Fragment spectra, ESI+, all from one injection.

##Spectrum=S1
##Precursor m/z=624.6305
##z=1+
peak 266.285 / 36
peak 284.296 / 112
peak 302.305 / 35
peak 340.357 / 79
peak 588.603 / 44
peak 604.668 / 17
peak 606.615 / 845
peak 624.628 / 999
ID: Peaks explained: 606.615 C40H80NO2+, 284.296 C18H38NO+. Cer 40:0;O2, C40H81NO3, [M+H]+ (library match). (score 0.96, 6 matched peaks). tR 8.1 min.

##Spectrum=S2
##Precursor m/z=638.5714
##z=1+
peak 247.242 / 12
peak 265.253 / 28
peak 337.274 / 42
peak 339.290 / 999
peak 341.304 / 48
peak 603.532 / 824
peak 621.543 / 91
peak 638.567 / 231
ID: Lipid: DG 18:1_18:1 (C39H72O5, [M+NH4]+). Chain lengths come from the fragments; sn-positions and double-bond positions are open. tR 8.1 min.

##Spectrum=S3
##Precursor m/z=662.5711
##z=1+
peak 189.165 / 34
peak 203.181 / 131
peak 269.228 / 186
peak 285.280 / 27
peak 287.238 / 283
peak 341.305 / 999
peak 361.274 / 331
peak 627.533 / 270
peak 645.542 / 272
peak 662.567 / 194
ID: Fragment formulas: 361.274 C23H37O3+, 341.305 C21H41O3+. DG 18:0_20:4, C41H72O5, [M+NH4]+; diacylglycerol by its class-specific fragments. tR 8.1 min.

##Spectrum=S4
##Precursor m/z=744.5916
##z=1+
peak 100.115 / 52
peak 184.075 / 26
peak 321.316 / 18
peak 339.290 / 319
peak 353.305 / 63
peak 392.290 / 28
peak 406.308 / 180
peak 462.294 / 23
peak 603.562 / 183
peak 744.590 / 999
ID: Peaks explained: 406.308 C21H45NO4P+, 353.305 C22H41O3+, 339.290 C21H39O3+, 321.316 C22H41O+. C42H83NO7P+; most likely C42H82NO7P as [M+H]+. No structure assigned. tR 8.1 min.

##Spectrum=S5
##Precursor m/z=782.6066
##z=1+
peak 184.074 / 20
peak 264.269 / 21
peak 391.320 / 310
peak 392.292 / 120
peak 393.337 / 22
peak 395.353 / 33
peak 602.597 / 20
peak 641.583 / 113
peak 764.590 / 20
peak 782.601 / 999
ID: The ion is C45H85NO7P+. Likely class: Glycerophospholipids. tR 8.1 min.

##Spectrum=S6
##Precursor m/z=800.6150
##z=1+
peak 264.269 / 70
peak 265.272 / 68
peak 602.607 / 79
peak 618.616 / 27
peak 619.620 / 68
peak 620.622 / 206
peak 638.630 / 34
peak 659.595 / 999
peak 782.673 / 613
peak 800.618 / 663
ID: PE 40:2, C45H86NO8P, [M+H]+; phosphatidylethanolamine by its class-specific fragments. tR 8.1 min.

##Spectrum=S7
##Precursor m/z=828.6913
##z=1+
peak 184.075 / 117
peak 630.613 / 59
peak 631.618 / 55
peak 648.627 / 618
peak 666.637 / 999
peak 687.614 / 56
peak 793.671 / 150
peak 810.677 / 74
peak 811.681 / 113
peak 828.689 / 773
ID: C48H94NO9+; most likely C48H93NO9 as [M+H]+. No structure assigned. tR 8.1 min.

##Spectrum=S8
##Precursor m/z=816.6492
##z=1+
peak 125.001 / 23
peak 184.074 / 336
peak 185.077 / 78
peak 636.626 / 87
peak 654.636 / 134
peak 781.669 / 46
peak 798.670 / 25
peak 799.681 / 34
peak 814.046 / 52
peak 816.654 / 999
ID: Peaks explained: 184.074 C5H15NO4P+, 125.001 C2H6O4P+. [M+H]+ of PC 38:1, C46H90NO8P (rule-based lipid annotation). Sum composition; the individual chains are not resolved. tR 8.2 min.

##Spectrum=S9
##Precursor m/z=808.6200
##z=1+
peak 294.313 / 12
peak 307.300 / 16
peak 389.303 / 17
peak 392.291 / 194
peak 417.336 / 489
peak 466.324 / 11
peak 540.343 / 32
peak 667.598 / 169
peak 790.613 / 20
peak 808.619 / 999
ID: Fragment formulas: 540.343 C29H51NO6P+, 417.336 C27H45O3+, 392.291 C20H43NO4P+. C47H87NO7P+; most likely C47H86NO7P as [M+H]+. No structure assigned. tR 8.2 min.

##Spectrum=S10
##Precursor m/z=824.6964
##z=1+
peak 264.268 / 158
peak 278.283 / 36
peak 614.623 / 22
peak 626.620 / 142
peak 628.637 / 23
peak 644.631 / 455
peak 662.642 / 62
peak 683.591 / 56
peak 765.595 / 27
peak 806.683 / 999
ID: Fragment formulas: 806.683 C49H92NO7+, 644.631 C43H82NO2+, 264.268 C18H34N+. [M+H]+ of HexCer 43:2;O2, C49H93NO8. tR 8.2 min.

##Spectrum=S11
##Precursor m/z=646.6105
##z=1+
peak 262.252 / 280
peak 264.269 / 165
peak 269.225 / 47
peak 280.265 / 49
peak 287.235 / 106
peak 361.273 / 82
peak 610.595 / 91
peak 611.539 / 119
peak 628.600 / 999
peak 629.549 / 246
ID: Fragments: 628.600 C42H78NO2+, 264.269 C18H34N+, 262.252 C18H32N+. C42H80NO3+; most likely C42H79NO3 as [M+H]+. No structure assigned. tR 8.2 min.

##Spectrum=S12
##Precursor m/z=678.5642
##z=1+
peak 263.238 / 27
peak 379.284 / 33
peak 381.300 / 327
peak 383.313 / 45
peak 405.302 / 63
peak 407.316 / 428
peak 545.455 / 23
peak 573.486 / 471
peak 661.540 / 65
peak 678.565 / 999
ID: Fragment formulas: 661.540 C41H73O6+, 573.486 C37H65O4+, 407.316 C25H43O4+, 381.300 C23H41O4+. Level 3: TG 38:3 | C41H72O6 | [M+NH4]+. Only the total of carbons and double bonds is known. tR 8.2 min.

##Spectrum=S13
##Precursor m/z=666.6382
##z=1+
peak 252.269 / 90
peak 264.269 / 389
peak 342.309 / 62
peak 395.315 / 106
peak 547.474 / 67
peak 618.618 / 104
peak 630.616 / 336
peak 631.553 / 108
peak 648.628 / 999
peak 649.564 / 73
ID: Peaks explained: 648.628 C42H82NO3+, 630.616 C42H80NO2+, 264.269 C18H34N+. The ion is C42H84NO4+. tR 8.3 min.

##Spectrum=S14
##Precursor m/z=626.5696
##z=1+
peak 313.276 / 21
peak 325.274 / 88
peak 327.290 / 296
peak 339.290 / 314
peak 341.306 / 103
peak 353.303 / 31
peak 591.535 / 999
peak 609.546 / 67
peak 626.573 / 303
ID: Main product ions: 591.535 C38H71O4+, 341.306 C21H41O3+, 339.290 C21H39O3+, 327.290 C20H39O3+. Level 3: DG 17:0_18:1 | C38H72O5 | [M+NH4]+. tR 8.3 min.

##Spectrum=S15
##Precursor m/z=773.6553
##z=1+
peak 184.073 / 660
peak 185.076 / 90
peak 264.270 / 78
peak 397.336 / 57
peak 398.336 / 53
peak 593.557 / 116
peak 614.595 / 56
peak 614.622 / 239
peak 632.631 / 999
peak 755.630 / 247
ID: Fragment formulas: 614.622 C42H80NO+, 264.270 C18H34N+, 184.073 C5H15NO4P+. The ion is C44H90N2O6P+. tR 8.4 min.

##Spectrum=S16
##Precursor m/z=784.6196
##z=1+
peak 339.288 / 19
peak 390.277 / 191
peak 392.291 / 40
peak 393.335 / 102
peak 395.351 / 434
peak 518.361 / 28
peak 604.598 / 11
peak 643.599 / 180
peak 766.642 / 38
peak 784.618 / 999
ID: Main product ions: 395.351 C25H47O3+, 393.335 C25H45O3+, 392.291 C20H43NO4P+, 390.277 C20H41NO4P+. C45H87NO7P+; most likely C45H86NO7P as [M+H]+. No structure assigned. Likely class: Glycerophospholipids. tR 8.4 min.

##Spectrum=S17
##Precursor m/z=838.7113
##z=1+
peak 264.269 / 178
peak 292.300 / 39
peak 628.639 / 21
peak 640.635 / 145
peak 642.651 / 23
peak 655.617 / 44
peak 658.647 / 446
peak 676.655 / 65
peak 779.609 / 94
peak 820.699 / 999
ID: Fragment formulas: 820.699 C50H94NO7+, 658.647 C44H84NO2+, 264.269 C18H34N+. C50H96NO8+; most likely C50H95NO8 as [M+H]+. No structure assigned. tR 8.4 min.

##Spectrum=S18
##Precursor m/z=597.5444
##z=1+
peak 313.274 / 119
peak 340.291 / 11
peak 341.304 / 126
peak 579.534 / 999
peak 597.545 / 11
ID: Assigned ions: 579.534 C37H71O4+, 341.304 C21H41O3+, 313.274 C19H37O3+. C37H73O5+; most likely C37H72O5 as [M+H]+. No structure assigned. tR 8.4 min.

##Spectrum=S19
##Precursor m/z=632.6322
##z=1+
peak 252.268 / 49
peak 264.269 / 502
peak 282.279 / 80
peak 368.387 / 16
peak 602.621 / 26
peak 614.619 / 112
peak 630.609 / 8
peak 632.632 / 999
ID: Fragment formulas: 602.621 C41H80NO+, 282.279 C18H36NO+, 264.269 C18H34N+, 252.268 C17H34N+. The ion is C42H82NO2+. tR 8.4 min.

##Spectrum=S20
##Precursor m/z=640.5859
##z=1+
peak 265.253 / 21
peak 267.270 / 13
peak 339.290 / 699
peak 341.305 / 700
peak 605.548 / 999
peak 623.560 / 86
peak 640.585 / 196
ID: Level 3: DG 18:0_18:1 | C39H74O5 | [M+NH4]+. tR 8.5 min.

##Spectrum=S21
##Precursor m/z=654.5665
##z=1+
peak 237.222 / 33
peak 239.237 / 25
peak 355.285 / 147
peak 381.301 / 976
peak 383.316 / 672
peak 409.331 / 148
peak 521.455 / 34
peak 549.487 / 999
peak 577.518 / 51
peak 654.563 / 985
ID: [M+NH4]+ of TG 36:1, C39H72O6 (rule-based lipid annotation). tR 8.5 min.

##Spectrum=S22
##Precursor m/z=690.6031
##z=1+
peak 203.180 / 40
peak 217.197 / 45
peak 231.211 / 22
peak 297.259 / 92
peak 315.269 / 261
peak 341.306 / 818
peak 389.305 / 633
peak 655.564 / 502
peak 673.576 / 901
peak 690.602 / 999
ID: Fragment formulas: 673.576 C43H77O5+, 655.564 C43H75O4+, 389.305 C25H41O3+, 341.306 C21H41O3+, 315.269 C22H35O+, 297.259 C22H33+. DG 18:0_22:4, C43H76O5, [M+NH4]+; diacylglycerol by its class-specific fragments. tR 8.5 min.

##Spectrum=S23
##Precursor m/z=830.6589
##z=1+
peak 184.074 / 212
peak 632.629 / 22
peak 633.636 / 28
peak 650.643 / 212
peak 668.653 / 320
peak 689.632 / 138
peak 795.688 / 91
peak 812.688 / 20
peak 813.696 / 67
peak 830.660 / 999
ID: The ion is C47H93NO8P+. Likely class: Glycerophospholipids. tR 8.5 min.

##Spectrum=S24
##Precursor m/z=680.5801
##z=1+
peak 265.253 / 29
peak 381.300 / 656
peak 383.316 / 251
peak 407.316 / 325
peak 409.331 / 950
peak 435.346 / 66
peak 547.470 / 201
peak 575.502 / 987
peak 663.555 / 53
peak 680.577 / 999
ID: Fragments: 575.502 C37H67O4+, 547.470 C35H63O4+, 409.331 C25H45O4+, 407.316 C25H43O4+, 383.316 C23H43O4+, 381.300 C23H41O4+. [M+NH4]+ of TG 38:2, C41H74O6 (rule-based lipid annotation). tR 8.5 min.

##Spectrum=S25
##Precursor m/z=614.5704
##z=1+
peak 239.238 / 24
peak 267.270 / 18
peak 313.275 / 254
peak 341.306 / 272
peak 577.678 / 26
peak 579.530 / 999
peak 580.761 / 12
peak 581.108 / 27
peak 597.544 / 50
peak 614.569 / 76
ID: Fragments: 597.544 C37H73O5+, 341.306 C21H41O3+, 313.275 C19H37O3+. diacylglycerol; DG 16:0_18:0; C37H72O5; [M+NH4]+. tR 8.6 min.

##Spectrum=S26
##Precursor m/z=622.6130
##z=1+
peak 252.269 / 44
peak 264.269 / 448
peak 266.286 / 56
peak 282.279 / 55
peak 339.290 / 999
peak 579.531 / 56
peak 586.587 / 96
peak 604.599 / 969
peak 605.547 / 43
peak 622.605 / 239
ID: Fragments: 604.599 C40H78NO2+, 339.290 C21H39O3+, 266.286 C18H36N+, 264.269 C18H34N+. Level 3: Cer 18:1;O2/22:0 | C40H79NO3 | [M+H]+. tR 8.6 min.

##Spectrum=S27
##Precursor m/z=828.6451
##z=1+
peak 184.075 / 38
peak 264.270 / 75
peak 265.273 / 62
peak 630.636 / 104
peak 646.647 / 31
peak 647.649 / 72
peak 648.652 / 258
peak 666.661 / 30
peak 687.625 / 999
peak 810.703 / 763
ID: phosphatidylethanolamine; PE 42:2; C47H90NO8P; [M+H]+. Only the total of carbons and double bonds is known. tR 8.6 min.

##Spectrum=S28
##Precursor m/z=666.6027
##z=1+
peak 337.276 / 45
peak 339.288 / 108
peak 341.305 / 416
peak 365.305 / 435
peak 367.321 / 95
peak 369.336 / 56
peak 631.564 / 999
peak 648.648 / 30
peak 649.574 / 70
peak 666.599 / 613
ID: Assigned ions: 631.564 C41H75O4+, 365.305 C23H41O3+, 341.305 C21H41O3+. Level 3: DG 18:0_20:2 | C41H76O5 | [M+NH4]+. tR 8.6 min.

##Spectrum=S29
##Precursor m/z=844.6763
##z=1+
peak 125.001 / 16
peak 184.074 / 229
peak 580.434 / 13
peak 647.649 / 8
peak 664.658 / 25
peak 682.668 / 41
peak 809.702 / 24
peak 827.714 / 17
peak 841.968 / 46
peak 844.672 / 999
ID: Peaks explained: 580.434 C30H63NO7P+, 184.074 C5H15NO4P+, 125.001 C2H6O4P+. Level 3: PC 40:1 | C48H94NO8P | [M+H]+. tR 8.6 min.

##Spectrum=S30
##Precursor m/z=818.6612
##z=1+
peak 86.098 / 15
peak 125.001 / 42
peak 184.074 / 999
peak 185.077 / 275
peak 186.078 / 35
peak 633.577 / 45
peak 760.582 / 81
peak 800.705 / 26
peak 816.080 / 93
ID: Peaks explained: 760.582 C42H83NO8P+, 184.074 C5H15NO4P+, 125.001 C2H6O4P+. Lipid: PC 38:0 (C46H92NO8P, [M+H]+). Only the total of carbons and double bonds is known. tR 8.7 min.

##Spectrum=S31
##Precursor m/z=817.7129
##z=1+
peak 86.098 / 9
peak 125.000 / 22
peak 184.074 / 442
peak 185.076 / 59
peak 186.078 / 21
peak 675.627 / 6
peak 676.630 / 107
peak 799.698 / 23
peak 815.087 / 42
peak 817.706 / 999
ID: SM 42:0;O2, C47H97N2O6P, [M+H]+; sphingomyelin by its class-specific fragments. tR 8.7 min.

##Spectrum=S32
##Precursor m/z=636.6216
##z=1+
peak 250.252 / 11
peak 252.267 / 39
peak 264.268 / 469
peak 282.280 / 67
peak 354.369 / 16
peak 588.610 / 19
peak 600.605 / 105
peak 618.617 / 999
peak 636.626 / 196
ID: Peaks explained: 618.617 C41H80NO2+, 600.605 C41H78NO+, 282.280 C18H36NO+, 264.268 C18H34N+. C41H82NO3+; most likely C41H81NO3 as [M+H]+. No structure assigned. tR 8.7 min.

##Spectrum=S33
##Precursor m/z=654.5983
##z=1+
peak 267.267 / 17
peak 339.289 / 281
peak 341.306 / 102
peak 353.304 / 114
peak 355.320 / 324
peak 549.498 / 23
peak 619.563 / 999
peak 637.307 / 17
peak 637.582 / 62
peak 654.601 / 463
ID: Fragment formulas: 619.563 C40H75O4+, 355.320 C22H43O3+, 353.304 C22H41O3+, 339.289 C21H39O3+. Level 3: DG 37:1 | C40H76O5 | [M+NH4]+. tR 8.7 min.

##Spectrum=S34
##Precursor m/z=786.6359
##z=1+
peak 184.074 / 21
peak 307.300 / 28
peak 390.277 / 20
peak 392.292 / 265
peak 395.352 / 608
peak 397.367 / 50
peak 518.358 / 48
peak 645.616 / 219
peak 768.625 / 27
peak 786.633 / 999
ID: C45H89NO7P+; most likely C45H88NO7P as [M+H]+. No structure assigned. tR 8.8 min.

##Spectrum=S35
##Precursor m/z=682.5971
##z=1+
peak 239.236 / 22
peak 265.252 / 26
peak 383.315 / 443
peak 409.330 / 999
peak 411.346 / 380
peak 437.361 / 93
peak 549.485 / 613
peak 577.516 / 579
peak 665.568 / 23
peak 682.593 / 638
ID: Fragments: 577.516 C37H69O4+, 549.485 C35H65O4+, 409.330 C25H45O4+, 383.315 C23H43O4+. [M+NH4]+ of TG 38:1, C41H76O6 (rule-based lipid annotation). Sum composition; the individual chains are not resolved. tR 8.9 min.

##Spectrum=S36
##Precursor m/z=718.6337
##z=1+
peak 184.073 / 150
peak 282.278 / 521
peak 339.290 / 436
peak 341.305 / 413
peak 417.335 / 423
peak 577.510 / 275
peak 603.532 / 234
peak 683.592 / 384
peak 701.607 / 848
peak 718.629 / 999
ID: Fragments: 701.607 C45H81O5+, 603.532 C39H71O4+, 417.335 C27H45O3+, 341.305 C21H41O3+, 339.290 C21H39O3+, 282.278 C18H36NO+. Formula only (level 4): ion C45H84NO5+; adduct uncertain. tR 8.9 min.

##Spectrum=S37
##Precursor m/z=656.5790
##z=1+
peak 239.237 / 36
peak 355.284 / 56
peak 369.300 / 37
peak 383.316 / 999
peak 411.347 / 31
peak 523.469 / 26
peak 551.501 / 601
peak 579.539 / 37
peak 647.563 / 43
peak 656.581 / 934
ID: Main product ions: 551.501 C35H67O4+, 383.316 C23H43O4+, 355.284 C21H39O4+. Level 3: TG 36:0 | C39H74O6 | [M+NH4]+. Sum composition; the individual chains are not resolved. tR 8.9 min.

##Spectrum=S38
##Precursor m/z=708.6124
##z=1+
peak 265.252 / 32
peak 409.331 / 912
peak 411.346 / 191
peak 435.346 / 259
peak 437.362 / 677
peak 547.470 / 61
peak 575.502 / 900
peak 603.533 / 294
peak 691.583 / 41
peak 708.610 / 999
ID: Peaks explained: 575.502 C37H67O4+, 437.362 C27H49O4+, 409.331 C25H45O4+. Level 3: TG 40:2 | C43H78O6 | [M+NH4]+. tR 8.9 min.

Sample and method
Source: Mus musculus
Material: sciatic nerve
Time: 36 weeks of age
Strain: BL6 (C57BL/6J)
Method: QTOF positive mode
Genotype: db/+ heterozygote
Treatment: control diet
Title: Metabolomics Workbench ST000780 - GNPS - High fat diet and sciatic nerves functions
